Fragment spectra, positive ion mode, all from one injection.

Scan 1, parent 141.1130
42.0347/999 <C2H4N+>; 85.0767/861 <C4H9N2+>; 58.0651/597 <C3H8N+>; 141.1129/548 <C6H13N4+ (precursor)>; 112.0866/527 <C5H10N3+>; 44.0488/289 <C2H6N+>; 71.0612/180 <C3H7N2+>; 85.1114/33; 58.0898/27; 98.0697/24
Annotation: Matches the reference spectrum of Methenamine. Formula C6H12N4, ion [M+H]+, structure C1N2CN3CN1CN(C2)C3. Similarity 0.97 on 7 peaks. Retention 81.8 min.

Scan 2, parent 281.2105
43.0549/999 <C3H7+>; 71.0864/912 <C5H11+>; 81.0702/679 <C6H9+>; 57.0702/582 <C4H9+>; 155.0697/271 <C8H11O3+>; 127.0745/224 <C7H11O2+>; 85.1021/215 <C6H13+>; 109.0656/213 <C7H9O+>; 79.0454/80; 165.1294/53; 140.9187/41; 179.0955/36; 154.1527/26
Annotation: Composition C17H29O3+; not identified further. Retention 81.1 min.

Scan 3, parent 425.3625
71.0854/999 <C5H11+ from *CCC(C)C>; 155.0699/838 <C8H11O3+>; 85.1011/576 <C6H13+ from *CCCC(C)C>; 57.0700/494 <C4H9+ from *CC(C)C>; 127.0748/168 <C7H11O2+>; 109.0643/150 <C7H9O+>; 81.0699/145 <C6H9+>; 43.0546/119; 127.1481/39 <C9H19+ from *CCCCCCC(C)C>
Annotation: Putatively DINCH (C26H48O4, [M+H]+): CC(C)CCCCCCOC(=O)C1CCCCC1C(=O)OCCCCCCC(C)C. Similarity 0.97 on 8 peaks. Retention 81.2 min.

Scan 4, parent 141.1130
42.0336/999 <C2H4N+>; 85.0756/290 <C4H9N2+>; 40.0172/177; 71.0560/162; 112.0817/157; 44.0464/142; 69.0448/101; 81.0414/40; 58.0651/29 <C3H8N+>
Annotation: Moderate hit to Methenamine, C1N2CN3CN1CN(C2)C3; C6H12N4 as [M+H]+. The formula is firmer than the structure. (Triazinanes). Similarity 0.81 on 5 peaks. Retention 82.4 min.

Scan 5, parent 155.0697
81.0704/999 <C6H9+>; 79.0546/226 <C6H7+>; 43.0181/104 <C2H3O+>; 67.0549/100 <C5H7+>; 53.0394/39; 55.0545/27
Annotation: Composition C8H11O3+; not identified further. Retention 82.3 min.

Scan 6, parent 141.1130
42.0342/999 <C2H4N+>; 85.0753/571 <C4H9N2+>; 112.0878/340 <C5H10N3+>; 71.0600/279 <C3H7N2+>; 58.0660/252 <C3H8N+>; 44.0502/239 <C2H6N+>; 98.0710/167 <C4H8N3+>; 77.0396/153; 95.0471/96; 66.0773/75; 141.1112/33
Annotation: Methenamine, C6H12N4, [M+H]+, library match (level 2). SMILES C1N2CN3CN1CN(C2)C3. Compound class: Triazinanes. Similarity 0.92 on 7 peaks. Retention 80.7 min.

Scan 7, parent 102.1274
43.0544/999 <C3H7+>; 102.1268/651 <C6H16N+ (precursor)>; 57.9415/560; 58.0641/463 <C3H8N+>; 56.9665/319; 74.0960/265 <C4H12N+>; 60.0834/210
Annotation: Composition C6H16N+; not identified further. Likely class: Organonitrogen compounds. Retention 82.1 min.

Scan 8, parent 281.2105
71.0858/999 <C5H11+>; 81.0707/877 <C6H9+>; 57.0706/799 <C4H9+>; 43.0547/783 <C3H7+>; 85.1015/233 <C6H13+>; 127.0758/197 <C7H11O2+>; 155.0699/144 <C8H11O3+>; 109.0629/108; 69.0687/85; 61.0287/64 <C2H5O2+>; 41.0399/49
Annotation: Composition C17H29O3+; not identified further. Retention 81.6 min.

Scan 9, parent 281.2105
71.0857/999 <C5H11+>; 81.0698/814 <C6H9+>; 57.0705/684 <C4H9+>; 43.0548/628 <C3H7+>; 85.1010/519 <C6H13+>; 109.0639/261 <C7H9O+>; 127.0767/213; 41.0389/161 <C3H5+>; 155.0724/57; 56.0863/21
Annotation: Composition C17H29O3+; not identified further. Retention 82.1 min.

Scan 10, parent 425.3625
71.0861/999 <C5H11+ from *CCC(C)C>; 155.0703/794 <C8H11O3+>; 57.0707/596 <C4H9+ from *CC(C)C>; 85.1016/499 <C6H13+ from *CCCC(C)C>; 127.0752/153 <C7H11O2+>; 81.0703/136 <C6H9+>; 109.0650/134 <C7H9O+>; 43.0554/79; 127.1491/30 <C9H19+ from *CCCCCCC(C)C>
Annotation: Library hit: DINCH; C26H48O4; [M+H]+; C(CCCCCC(C)C)OC(=O)C1CCCCC1C(=O)OCCCCCCC(C)C. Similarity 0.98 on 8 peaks. Retention 82.3 min.

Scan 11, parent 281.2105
57.0708/999 <C4H9+>; 71.0858/919 <C5H11+>; 81.0703/796 <C6H9+>; 43.0551/595 <C3H7+>; 85.1017/365 <C6H13+>; 109.0628/216; 41.0402/80; 127.0752/56 <C7H11O2+>; 149.0229/55; 155.0647/37; 153.0880/20
Annotation: Composition C17H29O3+; not identified further. Retention 82.2 min.

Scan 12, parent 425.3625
71.0855/999 <C5H11+ from *CCC(C)C>; 155.0698/799 <C8H11O3+>; 57.0700/609 <C4H9+ from *CC(C)C>; 85.1009/521 <C6H13+ from *CCCC(C)C>; 127.0752/194 <C7H11O2+>; 81.0694/150 <C6H9+>; 109.0643/108 <C7H9O+>; 43.0542/75; 127.1469/40
Annotation: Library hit: DINCH; C26H48O4; [M+H]+; C1(C(=O)OCCCCCCC(C)C)CCCCC1C(=O)OCCCCCCC(C)C. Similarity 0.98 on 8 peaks. Retention 81.8 min.

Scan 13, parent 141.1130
42.0347/999 <C2H4N+>; 112.0868/548 <C5H10N3+>; 58.0663/339 <C3H8N+>; 85.0748/305; 44.0501/210 <C2H6N+>; 98.0704/206 <C4H8N3+>; 67.0547/179; 141.1144/166 <C6H13N4+ (precursor)>; 81.0668/153; 55.9470/121; 71.0588/91; 123.0534/63
Annotation: [M+H]+ of Methenamine (C6H12N4); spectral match. C1N2CN3CN1CN(C2)C3. Belongs to Triazinanes. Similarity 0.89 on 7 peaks. Retention 81.3 min.

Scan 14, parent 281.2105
43.0549/999 <C3H7+>; 71.0863/668 <C5H11+>; 81.0705/554 <C6H9+>; 57.0712/538; 85.1010/428 <C6H13+>; 155.0694/266 <C8H11O3+>; 109.0646/186 <C7H9O+>; 127.0772/179; 99.0804/86 <C6H11O+>; 43.0190/84; 41.0389/40; 121.0986/32; 253.0950/26; 193.1043/23
Annotation: Composition C17H29O3+; not identified further. Retention 82.7 min.

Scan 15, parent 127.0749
81.0691/999 <C6H9+>; 43.0547/397 <C3H7+>; 85.0660/269; 57.0706/264 <C4H9+>; 79.0549/143 <C6H7+>; 53.0388/127 <C4H5+>; 68.0236/102; 67.0544/98 <C5H7+>; 55.0540/58 <C4H7+>
Annotation: Composition C7H11O2+; not identified further. Retention 81.0 min.

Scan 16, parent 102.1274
43.0551/999 <C3H7+>; 43.0176/727; 74.0975/475 <C4H12N+>; 72.9388/306; 58.0638/159; 55.9645/29
Annotation: Composition C6H16N+; not identified further. Likely class: Organonitrogen compounds. Retention 82.7 min.

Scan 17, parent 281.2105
57.0703/999 <C4H9+>; 71.0862/752 <C5H11+>; 81.0704/636 <C6H9+>; 43.0551/504 <C3H7+>; 85.1014/312 <C6H13+>; 155.0708/270 <C8H11O3+>; 109.0658/133 <C7H9O+>; 127.0772/100; 99.0804/31
Annotation: Composition C17H29O3+; not identified further. Retention 82.7 min.

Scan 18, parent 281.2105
71.0855/999 <C5H11+>; 81.0700/998 <C6H9+>; 43.0543/922 <C3H7+>; 57.0703/627 <C4H9+>; 109.0637/310; 85.1004/273 <C6H13+>; 127.0748/238 <C7H11O2+>; 155.0668/85; 91.0535/65 <C7H7+>; 180.0688/62; 174.8772/54; 59.0718/30
Annotation: Composition C17H29O3+; not identified further. Retention 81.6 min.

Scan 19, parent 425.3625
71.0854/999 <C5H11+ from *CCC(C)C>; 155.0697/859 <C8H11O3+>; 57.0702/579 <C4H9+ from *CC(C)C>; 85.1008/570 <C6H13+ from *CCCC(C)C>; 109.0642/190 <C7H9O+>; 127.0745/174 <C7H11O2+>; 81.0696/147 <C6H9+>; 43.0546/85; 127.1474/48 <C9H19+ from *CCCCCCC(C)C>
Annotation: Level 2: DINCH | C26H48O4 | [M+H]+ | CC(C)CCCCCCOC(=O)C1CCCCC1C(=O)OCCCCCCC(C)C. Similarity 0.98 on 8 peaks. Retention 80.7 min.

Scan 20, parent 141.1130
42.0347/999 <C2H4N+>; 85.0761/483 <C4H9N2+>; 112.0864/319 <C5H10N3+>; 56.9428/222; 56.0491/156; 141.1138/105 <C6H13N4+ (precursor)>; 44.0491/81 <C2H6N+>; 71.0578/81; 98.0721/70 <C4H8N3+>
Annotation: Putatively Methenamine (C6H12N4, [M+H]+): C1N2CN3CN1CN(C2)C3. Compound class: Organoheterocyclic compounds > Triazinanes. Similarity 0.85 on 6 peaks. Retention 81.8 min.

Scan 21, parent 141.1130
42.0345/999 <C2H4N+>; 85.0751/220 <C4H9N2+>; 112.0850/146; 44.0511/133; 58.0653/104 <C3H8N+>; 123.0906/64; 71.0607/63 <C3H7N2+>; 96.9249/52; 42.0590/34
Annotation: [M+H]+ of Methenamine (C6H12N4); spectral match. C1N2CN3CN1CN(C2)C3. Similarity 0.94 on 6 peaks. Retention 82.4 min.

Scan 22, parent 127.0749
81.0697/999 <C6H9+>; 43.0549/149 <C3H7+>; 66.0469/138; 57.0689/91 <C4H9+>; 41.0391/57 <C3H5+>; 109.0642/49 <C7H9O+>; 81.1035/43; 77.0303/24
Annotation: Composition C7H11O2+; not identified further. Retention 81.5 min.

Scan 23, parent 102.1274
43.0552/999 <C3H7+>; 55.9571/514; 41.0386/506 <C3H5+>; 71.9510/303; 74.0967/108 <C4H12N+>; 55.9801/33; 55.9905/29; 41.0683/20
Annotation: Composition C6H16N+; not identified further. Likely class: Organonitrogen compounds. Retention 82.0 min.

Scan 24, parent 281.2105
71.0856/999 <C5H11+>; 57.0705/980 <C4H9+>; 43.0546/653 <C3H7+>; 81.0700/576 <C6H9+>; 85.1010/422 <C6H13+>; 109.0663/228; 103.0543/103 <C8H7+>; 155.0716/100; 56.0636/82; 127.0773/47; 79.0509/43; 109.0887/29
Annotation: Composition C17H29O3+; not identified further. Retention 81.0 min.

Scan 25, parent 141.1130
42.0341/999 <C2H4N+>; 44.0500/368 <C2H6N+>; 85.0753/364 <C4H9N2+>; 55.0542/255; 141.1125/237 <C6H13N4+ (precursor)>; 112.0870/224 <C5H10N3+>; 43.0179/167; 67.9331/59; 112.0658/48; 42.0624/35; 85.1096/27; 58.0628/25; 96.9263/21
Annotation: [M+H]+ of C6H12N4. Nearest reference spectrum Methenamine, C1N2CN3CN(C2)CN1C3; the fit is partial, so an isomer is as likely. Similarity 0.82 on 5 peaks. Retention 81.3 min.

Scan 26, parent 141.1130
42.0340/999 <C2H4N+>; 85.0760/363 <C4H9N2+>; 112.0871/188 <C5H10N3+>; 58.0668/107; 56.9428/68; 44.0483/53; 73.0279/41
Annotation: Level 2: Methenamine | C6H12N4 | [M+H]+ | C1N2CN3CN1CN(C2)C3. Belongs to Organoheterocyclic compounds / Triazinanes. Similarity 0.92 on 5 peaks. Retention 80.7 min.

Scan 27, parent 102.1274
43.0543/999 <C3H7+>; 58.0649/480 <C3H8N+>; 102.1248/366; 41.0387/155 <C3H5+>
Annotation: Composition C6H16N+; not identified further. Likely class: Organonitrogen compounds. Retention 81.4 min.

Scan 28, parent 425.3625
71.0853/999 <C5H11+ from *CCC(C)C>; 155.0694/945 <C8H11O3+>; 57.0699/594 <C4H9+ from *CC(C)C>; 85.1008/525 <C6H13+ from *CCCC(C)C>; 109.0646/157 <C7H9O+>; 127.0745/142 <C7H11O2+>; 81.0698/134 <C6H9+>; 43.0544/67; 127.1474/40 <C9H19+ from *CCCCCCC(C)C>
Annotation: Neutral formula C26H48O4 ([M+H]+); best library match DINCH, SMILES CC(C)CCCCCCOC(=O)C1CCCCC1C(=O)OCCCCCCC(C)C. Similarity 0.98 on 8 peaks. Retention 82.3 min.

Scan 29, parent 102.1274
58.0645/999 <C3H8N+>; 41.0395/630 <C3H5+>; 74.0952/424; 72.0805/174 <C4H10N+>; 102.1266/107; 41.0637/25
Annotation: C6H16N+; most likely C6H15N as [M+H]+. No structure assigned. Likely class: Organonitrogen compounds. Retention 81.3 min.
Structure candidates for C6H15N [M+H]+, most likely first: hexylamine, CCCCCCN: 0.32 | Triethylamine, CCN(CC)CC: 0.08 | not listed: 0.60

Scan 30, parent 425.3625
71.0860/999 <C5H11+ from *CCC(C)C>; 155.0707/818 <C8H11O3+>; 57.0705/540 <C4H9+ from *CC(C)C>; 85.1016/463 <C6H13+ from *CCCC(C)C>; 81.0702/194 <C6H9+>; 127.0755/173 <C7H11O2+>; 109.0651/151 <C7H9O+>; 43.0550/96; 127.1480/39 <C9H19+ from *CCCCCCC(C)C>
Annotation: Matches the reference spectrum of DINCH. Formula C26H48O4, ion [M+H]+, structure CC(C)CCCCCCOC(=O)C1CCCCC1C(=O)OCCCCCCC(C)C. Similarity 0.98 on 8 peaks. Retention 81.8 min.

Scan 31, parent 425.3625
71.0856/999 <C5H11+ from *CCC(C)C>; 155.0698/847 <C8H11O3+>; 85.1011/599 <C6H13+ from *CCCC(C)C>; 57.0701/525 <C4H9+ from *CC(C)C>; 127.0752/188 <C7H11O2+>; 109.0645/162 <C7H9O+>; 81.0697/139 <C6H9+>; 43.0547/90; 127.1480/48 <C9H19+ from *CCCCCCC(C)C>
Annotation: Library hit: DINCH; C26H48O4; [M+H]+; CC(C)CCCCCCOC(=O)C1CCCCC1C(=O)OCCCCCCC(C)C. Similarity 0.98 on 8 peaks. Retention 82.9 min.

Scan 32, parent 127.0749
81.0697/999 <C6H9+>; 79.0553/305 <C6H7+>; 127.0738/209; 67.0547/150 <C5H7+>; 41.0399/141; 53.0386/119 <C4H5+>; 55.0549/85 <C4H7+>; 43.0549/82 <C3H7+>; 85.9705/80; 57.0728/36
Annotation: Composition C7H11O2+; not identified further. Retention 82.6 min.

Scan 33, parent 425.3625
71.0858/999 <C5H11+ from *CCC(C)C>; 155.0700/765 <C8H11O3+>; 57.0704/484 <C4H9+ from *CC(C)C>; 85.1012/409 <C6H13+ from *CCCC(C)C>; 127.0758/136 <C7H11O2+>; 81.0702/134 <C6H9+>; 109.0648/128 <C7H9O+>; 43.0547/50; 127.1476/45 <C9H19+ from *CCCCCCC(C)C>
Annotation: Level 2: DINCH | C26H48O4 | [M+H]+ | O=C(OCCCCCCC(C)C)C1CCCCC1C(=O)OCCCCCCC(C)C. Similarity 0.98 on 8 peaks. Retention 81.2 min.

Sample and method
Sample origin: Homo sapiens
MS platform: 6545 Q-TOF LC/MS
Sample: blank injection
Data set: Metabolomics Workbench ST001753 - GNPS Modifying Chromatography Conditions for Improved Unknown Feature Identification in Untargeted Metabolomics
Keywords: GNPS
